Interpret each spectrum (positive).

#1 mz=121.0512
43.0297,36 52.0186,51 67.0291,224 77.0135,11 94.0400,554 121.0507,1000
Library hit: Purine; C5H4N4; [M+H]+; n1c[nH]c2ncncc12. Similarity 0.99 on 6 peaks.
Assigned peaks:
  121.0507 = C5H5N4+ (precursor)
  94.0400 = C4H4N3+ (loss of HCN)
  77.0135 = C4HN2+ (loss of CH4N2)
  67.0291 = C3H3N2+ (loss of C2H2N2)
  52.0186 = C3H2N+ (loss of C2H3N3)

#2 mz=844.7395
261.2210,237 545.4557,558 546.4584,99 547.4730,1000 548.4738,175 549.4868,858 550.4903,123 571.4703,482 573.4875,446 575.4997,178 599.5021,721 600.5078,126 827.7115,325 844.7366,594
Lipid: TG 50:4 (C53H94O6, [M+NH4]+). Sum composition; the individual chains are not resolved.
Assigned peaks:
  844.7366 = C53H98NO6+ (precursor)
  827.7115 = C53H95O6+ (loss of NH3)
  599.5021 = C39H67O4+
  573.4875 = C37H65O4+
  571.4703 = C37H63O4+
  549.4868 = C35H65O4+
  547.4730 = C35H63O4+
  545.4557 = C35H61O4+
  261.2210 = C18H29O+

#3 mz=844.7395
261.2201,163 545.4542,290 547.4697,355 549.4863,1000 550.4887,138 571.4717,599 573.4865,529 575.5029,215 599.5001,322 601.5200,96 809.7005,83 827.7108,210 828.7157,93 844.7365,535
Lipid: TG 50:4 (C53H94O6, [M+NH4]+). Only the total of carbons and double bonds is known.
Assigned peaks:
  844.7365 = C53H98NO6+ (precursor)
  827.7108 = C53H95O6+ (loss of NH3)
  809.7005 = C53H93O5+ (loss of H2O + NH3)
  601.5200 = C39H69O4+
  575.5029 = C37H67O4+
  573.4865 = C37H65O4+
  571.4717 = C37H63O4+
  549.4863 = C35H65O4+
  547.4697 = C35H63O4+
  545.4542 = C35H61O4+
  261.2201 = C18H29O+

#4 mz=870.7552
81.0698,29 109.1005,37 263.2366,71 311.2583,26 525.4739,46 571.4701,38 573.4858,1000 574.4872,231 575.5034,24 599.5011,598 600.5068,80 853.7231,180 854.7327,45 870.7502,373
triacylglycerol; TG 52:5; C55H96O6; [M+NH4]+.
Assigned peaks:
  870.7502 = C55H100NO6+ (precursor)
  599.5011 = C39H67O4+
  573.4858 = C37H65O4+
  263.2366 = C18H31O+

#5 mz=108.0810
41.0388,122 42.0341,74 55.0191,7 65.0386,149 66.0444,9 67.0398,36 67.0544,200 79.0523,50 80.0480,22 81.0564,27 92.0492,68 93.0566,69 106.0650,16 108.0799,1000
Neutral formula C7H9N ([M+H]+); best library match 2,6-Dimethylpyridine, SMILES Cc1cccc(C)n1. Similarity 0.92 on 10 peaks.
Assigned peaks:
  108.0799 = C7H10N+ (precursor)
  93.0566 = C6H7N+•
  92.0492 = C6H6N+ (loss of CH4)
  67.0544 = C5H7+ (loss of C2H3N)
  65.0386 = C5H5+ (loss of C2H5N)
  42.0341 = C2H4N+ (loss of C5H6)
  41.0388 = C3H5+ (loss of C4H5N)

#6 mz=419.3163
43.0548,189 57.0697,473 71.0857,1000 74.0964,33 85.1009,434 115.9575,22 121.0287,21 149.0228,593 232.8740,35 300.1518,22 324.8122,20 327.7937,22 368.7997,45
C26H42O4, seen as [M+H]+. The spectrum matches Bis(3,5,5-trimethylhexyl) phthalate, CC(CCOC(=O)c1ccccc1C(=O)OCCC(C)CC(C)(C)C)CC(C)(C)C (MSI level 2). A positional isomer or stereoisomer could give the same spectrum. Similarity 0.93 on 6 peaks.
Assigned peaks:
  149.0228 = C8H5O3+
  85.1009 = C6H13+
  71.0857 = C5H11+
  57.0697 = C4H9+
  43.0548 = C3H7+

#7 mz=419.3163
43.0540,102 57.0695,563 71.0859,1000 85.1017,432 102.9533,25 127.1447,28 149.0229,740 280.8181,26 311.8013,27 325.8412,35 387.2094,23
[M+H]+ of Bis(3,5,5-trimethylhexyl) phthalate (C26H42O4); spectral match. CC(CCOC(=O)c1ccccc1C(=O)OCCC(C)CC(C)(C)C)CC(C)(C)C Regioisomers cannot be ruled out by MS2. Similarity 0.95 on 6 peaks.
Assigned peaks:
  149.0229 = C8H5O3+
  85.1017 = C6H13+
  71.0859 = C5H11+
  57.0695 = C4H9+
  43.0540 = C3H7+

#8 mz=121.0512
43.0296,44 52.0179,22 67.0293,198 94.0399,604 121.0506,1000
[M+H]+, C5H4N4, c1ncc2nc[nH]c2n1, Purine [level 2]. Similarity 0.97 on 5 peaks.
Assigned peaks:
  121.0506 = C5H5N4+ (precursor)
  94.0399 = C4H4N3+ (loss of HCN)
  67.0293 = C3H3N2+ (loss of C2H2N2)
  52.0179 = C3H2N+ (loss of C2H3N3)

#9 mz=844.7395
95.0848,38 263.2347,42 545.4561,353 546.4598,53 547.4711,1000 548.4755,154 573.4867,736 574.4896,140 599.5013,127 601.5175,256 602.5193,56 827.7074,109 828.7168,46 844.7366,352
[M+NH4]+ of TG 50:4, C53H94O6 (rule-based lipid annotation).
Assigned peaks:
  844.7366 = C53H98NO6+ (precursor)
  601.5175 = C39H69O4+
  599.5013 = C39H67O4+
  573.4867 = C37H65O4+
  547.4711 = C35H63O4+
  545.4561 = C35H61O4+

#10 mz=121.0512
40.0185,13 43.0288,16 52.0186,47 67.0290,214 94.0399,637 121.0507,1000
Purine, C5H4N4, [M+H]+, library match (level 2). SMILES c1ncc2nc[nH]c2n1. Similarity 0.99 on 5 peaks.
Assigned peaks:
  121.0507 = C5H5N4+ (precursor)
  94.0399 = C4H4N3+ (loss of HCN)
  67.0290 = C3H3N2+ (loss of C2H2N2)
  52.0186 = C3H2N+ (loss of C2H3N3)
  40.0185 = C2H2N+ (loss of C3H3N3)

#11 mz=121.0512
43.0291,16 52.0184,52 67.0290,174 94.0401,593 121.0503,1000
Level 2: Purine | C5H4N4 | [M+H]+ | c1ncc2nc[nH]c2n1. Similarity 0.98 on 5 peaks.
Assigned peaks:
  121.0503 = C5H5N4+ (precursor)
  94.0401 = C4H4N3+ (loss of HCN)
  67.0290 = C3H3N2+ (loss of C2H2N2)
  52.0184 = C3H2N+ (loss of C2H3N3)

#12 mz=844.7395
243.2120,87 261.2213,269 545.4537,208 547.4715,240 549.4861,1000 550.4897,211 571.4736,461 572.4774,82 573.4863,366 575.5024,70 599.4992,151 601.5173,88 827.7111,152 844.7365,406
Lipid: TG 50:4 (C53H94O6, [M+NH4]+).
Assigned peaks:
  844.7365 = C53H98NO6+ (precursor)
  827.7111 = C53H95O6+ (loss of NH3)
  601.5173 = C39H69O4+
  575.5024 = C37H67O4+
  573.4863 = C37H65O4+
  549.4861 = C35H65O4+
  547.4715 = C35H63O4+
  261.2213 = C18H29O+

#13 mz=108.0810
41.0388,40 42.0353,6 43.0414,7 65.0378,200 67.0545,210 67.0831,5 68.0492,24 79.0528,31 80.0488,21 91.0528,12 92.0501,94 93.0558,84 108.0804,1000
[M+H]+, C7H9N, Cc1cccc(C)n1, 2,6-Dimethylpyridine [level 2] Ambiguous: 3,5-Dimethylpyridine (Cc1cncc(C)c1) fits too. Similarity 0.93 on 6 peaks.
Assigned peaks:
  108.0804 = C7H10N+ (precursor)
  92.0501 = C6H6N+ (loss of CH4)
  80.0488 = C5H6N+ (loss of C2H4)
  67.0545 = C5H7+ (loss of C2H3N)
  65.0378 = C5H5+ (loss of C2H5N)

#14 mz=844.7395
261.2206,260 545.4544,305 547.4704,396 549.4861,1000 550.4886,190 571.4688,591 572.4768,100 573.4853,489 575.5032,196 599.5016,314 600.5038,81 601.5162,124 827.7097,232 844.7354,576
[M+NH4]+ of TG 50:4, C53H94O6 (rule-based lipid annotation).
Assigned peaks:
  844.7354 = C53H98NO6+ (precursor)
  827.7097 = C53H95O6+ (loss of NH3)
  601.5162 = C39H69O4+
  599.5016 = C39H67O4+
  575.5032 = C37H67O4+
  573.4853 = C37H65O4+
  549.4861 = C35H65O4+
  547.4704 = C35H63O4+
  545.4544 = C35H61O4+
  261.2206 = C18H29O+

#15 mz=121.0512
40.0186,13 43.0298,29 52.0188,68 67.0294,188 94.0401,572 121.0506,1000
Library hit: Purine; C5H4N4; [M+H]+; c1ncc2nc[nH]c2n1. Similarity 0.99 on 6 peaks.
Assigned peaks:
  121.0506 = C5H5N4+ (precursor)
  94.0401 = C4H4N3+ (loss of HCN)
  67.0294 = C3H3N2+ (loss of C2H2N2)
  52.0188 = C3H2N+ (loss of C2H3N3)
  40.0186 = C2H2N+ (loss of C3H3N3)

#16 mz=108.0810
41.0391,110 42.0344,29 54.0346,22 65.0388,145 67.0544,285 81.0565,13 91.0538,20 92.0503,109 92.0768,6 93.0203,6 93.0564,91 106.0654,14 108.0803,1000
Level 2: 2,6-Dimethylpyridine | C7H9N | [M+H]+ | c1cc(C)nc(C)c1. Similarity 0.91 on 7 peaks.
Assigned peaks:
  108.0803 = C7H10N+ (precursor)
  93.0564 = C6H7N+•
  92.0503 = C6H6N+ (loss of CH4)
  67.0544 = C5H7+ (loss of C2H3N)
  65.0388 = C5H5+ (loss of C2H5N)
  42.0344 = C2H4N+ (loss of C5H6)
  41.0391 = C3H5+ (loss of C4H5N)

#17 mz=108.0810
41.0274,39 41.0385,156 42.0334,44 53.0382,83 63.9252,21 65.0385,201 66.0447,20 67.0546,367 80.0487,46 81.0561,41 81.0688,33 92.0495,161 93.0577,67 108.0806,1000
C7H9N, seen as [M+H]+. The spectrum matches 2,6-Dimethylpyridine, Cc1cccc(C)n1 (MSI level 2). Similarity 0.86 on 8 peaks.
Assigned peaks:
  108.0806 = C7H10N+ (precursor)
  93.0577 = C6H7N+•
  92.0495 = C6H6N+ (loss of CH4)
  80.0487 = C5H6N+ (loss of C2H4)
  67.0546 = C5H7+ (loss of C2H3N)
  65.0385 = C5H5+ (loss of C2H5N)
  42.0334 = C2H4N+ (loss of C5H6)
  41.0385 = C3H5+ (loss of C4H5N)

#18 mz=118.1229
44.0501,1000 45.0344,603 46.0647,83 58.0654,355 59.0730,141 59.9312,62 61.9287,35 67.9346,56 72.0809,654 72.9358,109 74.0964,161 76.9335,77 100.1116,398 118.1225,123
N,N-Diethylethanolamine, C6H15NO, [M+H]+, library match (level 2). SMILES C(O)CN(CC)CC. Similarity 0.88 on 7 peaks.
Assigned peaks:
  118.1225 = C6H16NO+ (precursor)
  100.1116 = C6H14N+ (loss of H2O)
  74.0964 = C4H12N+ (loss of C2H4O)
  72.0809 = C4H10N+ (loss of C2H6O)
  58.0654 = C3H8N+ (loss of C3H8O)
  46.0647 = C2H8N+ (loss of C4H8O)
  45.0344 = C2H5O+ (loss of C4H11N)
  44.0501 = C2H6N+ (loss of C4H10O)

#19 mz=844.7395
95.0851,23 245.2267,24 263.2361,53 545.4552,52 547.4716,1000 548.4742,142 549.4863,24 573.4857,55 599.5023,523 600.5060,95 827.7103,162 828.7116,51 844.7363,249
triacylglycerol; TG 50:4; C53H94O6; [M+NH4]+.
Assigned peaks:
  844.7363 = C53H98NO6+ (precursor)
  827.7103 = C53H95O6+ (loss of NH3)
  599.5023 = C39H67O4+
  573.4857 = C37H65O4+
  547.4716 = C35H63O4+
  545.4552 = C35H61O4+
  263.2361 = C18H31O+

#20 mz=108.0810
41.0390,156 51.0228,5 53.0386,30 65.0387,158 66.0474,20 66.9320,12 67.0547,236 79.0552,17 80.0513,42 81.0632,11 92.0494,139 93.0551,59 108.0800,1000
[M+H]+ of 2,6-Dimethylpyridine (C7H9N); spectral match. c1ccc(C)nc1C. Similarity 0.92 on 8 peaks.
Assigned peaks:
  108.0800 = C7H10N+ (precursor)
  92.0494 = C6H6N+ (loss of CH4)
  67.0547 = C5H7+ (loss of C2H3N)
  65.0387 = C5H5+ (loss of C2H5N)
  41.0390 = C3H5+ (loss of C4H5N)

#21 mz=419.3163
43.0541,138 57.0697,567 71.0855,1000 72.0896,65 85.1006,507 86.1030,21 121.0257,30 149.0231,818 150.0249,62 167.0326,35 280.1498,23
[M+H]+, C26H42O4, CC(CCOC(=O)c1ccccc1C(=O)OCCC(C)CC(C)(C)C)CC(C)(C)C, Bis(3,5,5-trimethylhexyl) phthalate [level 2] Alternative with the same formula: Maxacalcitol (C=C1C(=CC=C2CCCC3(C)C2CCC3C(C)OCCC(C)(C)O)CC(O)CC1O). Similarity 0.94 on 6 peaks.
Assigned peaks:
  149.0231 = C8H5O3+
  85.1006 = C6H13+
  71.0855 = C5H11+
  57.0697 = C4H9+
  43.0541 = C3H7+

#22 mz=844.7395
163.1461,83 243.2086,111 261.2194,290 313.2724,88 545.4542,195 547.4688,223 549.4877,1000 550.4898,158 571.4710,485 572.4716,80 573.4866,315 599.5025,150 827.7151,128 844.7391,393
Lipid: TG 50:4 (C53H94O6, [M+NH4]+).
Assigned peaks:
  844.7391 = C53H98NO6+ (precursor)
  599.5025 = C39H67O4+
  573.4866 = C37H65O4+
  571.4710 = C37H63O4+
  549.4877 = C35H65O4+
  545.4542 = C35H61O4+
  313.2724 = C19H37O3+

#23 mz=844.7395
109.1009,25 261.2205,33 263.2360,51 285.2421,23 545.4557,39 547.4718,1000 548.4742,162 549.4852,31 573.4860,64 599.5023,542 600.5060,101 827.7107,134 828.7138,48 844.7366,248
Level 3: TG 50:4 | C53H94O6 | [M+NH4]+.
Assigned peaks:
  844.7366 = C53H98NO6+ (precursor)
  827.7107 = C53H95O6+ (loss of NH3)
  599.5023 = C39H67O4+
  573.4860 = C37H65O4+
  547.4718 = C35H63O4+
  263.2360 = C18H31O+

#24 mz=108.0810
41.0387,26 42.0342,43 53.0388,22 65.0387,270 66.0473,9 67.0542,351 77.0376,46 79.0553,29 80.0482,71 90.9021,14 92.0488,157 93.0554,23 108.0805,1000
[M+H]+, C7H9N, Cc1cccc(C)n1, 2,6-Dimethylpyridine [level 2] Alternative with the same formula: 3,5-Dimethylpyridine (Cc1cncc(C)c1). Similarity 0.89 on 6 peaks.
Assigned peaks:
  108.0805 = C7H10N+ (precursor)
  92.0488 = C6H6N+ (loss of CH4)
  67.0542 = C5H7+ (loss of C2H3N)
  65.0387 = C5H5+ (loss of C2H5N)

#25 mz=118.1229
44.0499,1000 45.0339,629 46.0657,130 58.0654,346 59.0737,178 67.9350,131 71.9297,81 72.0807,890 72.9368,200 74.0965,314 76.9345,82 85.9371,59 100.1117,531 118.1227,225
N,N-Diethylethanolamine, C6H15NO, [M+H]+, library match (level 2). SMILES N(CC)(CC)CCO. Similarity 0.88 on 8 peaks.
Assigned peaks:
  118.1227 = C6H16NO+ (precursor)
  100.1117 = C6H14N+ (loss of H2O)
  74.0965 = C4H12N+ (loss of C2H4O)
  72.0807 = C4H10N+ (loss of C2H6O)
  58.0654 = C3H8N+ (loss of C3H8O)
  46.0657 = C2H8N+ (loss of C4H8O)
  45.0339 = C2H5O+ (loss of C4H11N)
  44.0499 = C2H6N+ (loss of C4H10O)

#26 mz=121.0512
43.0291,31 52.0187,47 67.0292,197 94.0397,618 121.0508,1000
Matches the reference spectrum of Purine. Formula C5H4N4, ion [M+H]+, structure c1ncc2nc[nH]c2n1. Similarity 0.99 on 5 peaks.
Assigned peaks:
  121.0508 = C5H5N4+ (precursor)
  94.0397 = C4H4N3+ (loss of HCN)
  67.0292 = C3H3N2+ (loss of C2H2N2)
  52.0187 = C3H2N+ (loss of C2H3N3)

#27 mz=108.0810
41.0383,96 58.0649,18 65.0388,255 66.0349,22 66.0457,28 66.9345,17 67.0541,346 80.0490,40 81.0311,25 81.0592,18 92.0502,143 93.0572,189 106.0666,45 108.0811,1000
Putatively 2,6-Dimethylpyridine (C7H9N, [M+H]+): Cc1cccc(C)n1 No standard was run, so an isomer is possible. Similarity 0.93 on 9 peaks.
Assigned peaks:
  108.0811 = C7H10N+ (precursor)
  93.0572 = C6H7N+•
  92.0502 = C6H6N+ (loss of CH4)
  80.0490 = C5H6N+ (loss of C2H4)
  67.0541 = C5H7+ (loss of C2H3N)
  65.0388 = C5H5+ (loss of C2H5N)
  41.0383 = C3H5+ (loss of C4H5N)

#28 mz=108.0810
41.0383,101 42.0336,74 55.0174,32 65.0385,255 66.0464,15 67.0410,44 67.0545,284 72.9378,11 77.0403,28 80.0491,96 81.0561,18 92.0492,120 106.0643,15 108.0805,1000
Formula C7H9N, ion [M+H]+. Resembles 2,6-Dimethylpyridine (Cc1cccc(C)n1) but not peak for peak; possibly an isomer. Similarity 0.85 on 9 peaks.
Assigned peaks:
  108.0805 = C7H10N+ (precursor)
  92.0492 = C6H6N+ (loss of CH4)
  80.0491 = C5H6N+ (loss of C2H4)
  67.0545 = C5H7+ (loss of C2H3N)
  65.0385 = C5H5+ (loss of C2H5N)
  42.0336 = C2H4N+ (loss of C5H6)
  41.0383 = C3H5+ (loss of C4H5N)

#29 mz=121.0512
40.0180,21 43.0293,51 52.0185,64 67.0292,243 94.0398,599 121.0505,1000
Level 2: Purine | C5H4N4 | [M+H]+ | c1ncc2nc[nH]c2n1. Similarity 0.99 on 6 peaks.
Assigned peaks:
  121.0505 = C5H5N4+ (precursor)
  94.0398 = C4H4N3+ (loss of HCN)
  67.0292 = C3H3N2+ (loss of C2H2N2)
  52.0185 = C3H2N+ (loss of C2H3N3)
  40.0180 = C2H2N+ (loss of C3H3N3)

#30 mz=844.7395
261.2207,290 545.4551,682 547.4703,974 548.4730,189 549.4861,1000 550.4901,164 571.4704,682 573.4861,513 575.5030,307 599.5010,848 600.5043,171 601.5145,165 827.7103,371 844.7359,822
triacylglycerol; TG 50:4; C53H94O6; [M+NH4]+.
Assigned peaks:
  844.7359 = C53H98NO6+ (precursor)
  827.7103 = C53H95O6+ (loss of NH3)
  599.5010 = C39H67O4+
  575.5030 = C37H67O4+
  573.4861 = C37H65O4+
  571.4704 = C37H63O4+
  549.4861 = C35H65O4+
  547.4703 = C35H63O4+
  545.4551 = C35H61O4+
  261.2207 = C18H29O+

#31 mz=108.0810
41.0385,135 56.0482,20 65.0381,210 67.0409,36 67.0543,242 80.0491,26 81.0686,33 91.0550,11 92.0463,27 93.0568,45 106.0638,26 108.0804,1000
[M+H]+, C7H9N, Cc1cccc(C)n1, 2,6-Dimethylpyridine [level 2] Isomers are not excluded. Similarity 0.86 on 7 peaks.
Assigned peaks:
  108.0804 = C7H10N+ (precursor)
  93.0568 = C6H7N+•
  80.0491 = C5H6N+ (loss of C2H4)
  67.0543 = C5H7+ (loss of C2H3N)
  65.0381 = C5H5+ (loss of C2H5N)
  41.0385 = C3H5+ (loss of C4H5N)

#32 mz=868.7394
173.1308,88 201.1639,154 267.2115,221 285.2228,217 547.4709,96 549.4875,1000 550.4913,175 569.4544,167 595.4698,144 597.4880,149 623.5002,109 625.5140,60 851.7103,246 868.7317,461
triacylglycerol; TG 52:6; C55H94O6; [M+NH4]+.
Assigned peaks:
  868.7317 = C55H98NO6+ (precursor)
  851.7103 = C55H95O6+ (loss of NH3)
  597.4880 = C39H65O4+
  595.4698 = C39H63O4+
  569.4544 = C37H61O4+
  549.4875 = C35H65O4+
  547.4709 = C35H63O4+
  201.1639 = C15H21+

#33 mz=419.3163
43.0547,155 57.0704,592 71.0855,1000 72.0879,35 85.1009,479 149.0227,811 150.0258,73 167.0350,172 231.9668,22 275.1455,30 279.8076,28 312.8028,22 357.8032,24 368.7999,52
Bis(3,5,5-trimethylhexyl) phthalate, C26H42O4, [M+H]+, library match (level 2). SMILES c1(C(=O)OCCC(C)CC(C)(C)C)ccccc1C(=O)OCCC(C)CC(C)(C)C Isomers are not excluded. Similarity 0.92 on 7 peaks.
Assigned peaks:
  149.0227 = C8H5O3+
  85.1009 = C6H13+
  71.0855 = C5H11+
  57.0704 = C4H9+
  43.0547 = C3H7+

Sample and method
Species: Homo sapiens
MS platform: 6545 Q-TOF LC/MS
Study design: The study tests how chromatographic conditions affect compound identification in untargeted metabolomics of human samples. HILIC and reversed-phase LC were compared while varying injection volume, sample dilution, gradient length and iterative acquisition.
Dose: 25 uL injection
Data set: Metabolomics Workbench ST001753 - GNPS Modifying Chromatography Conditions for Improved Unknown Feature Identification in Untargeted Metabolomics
Keywords: GNPS
MassIVE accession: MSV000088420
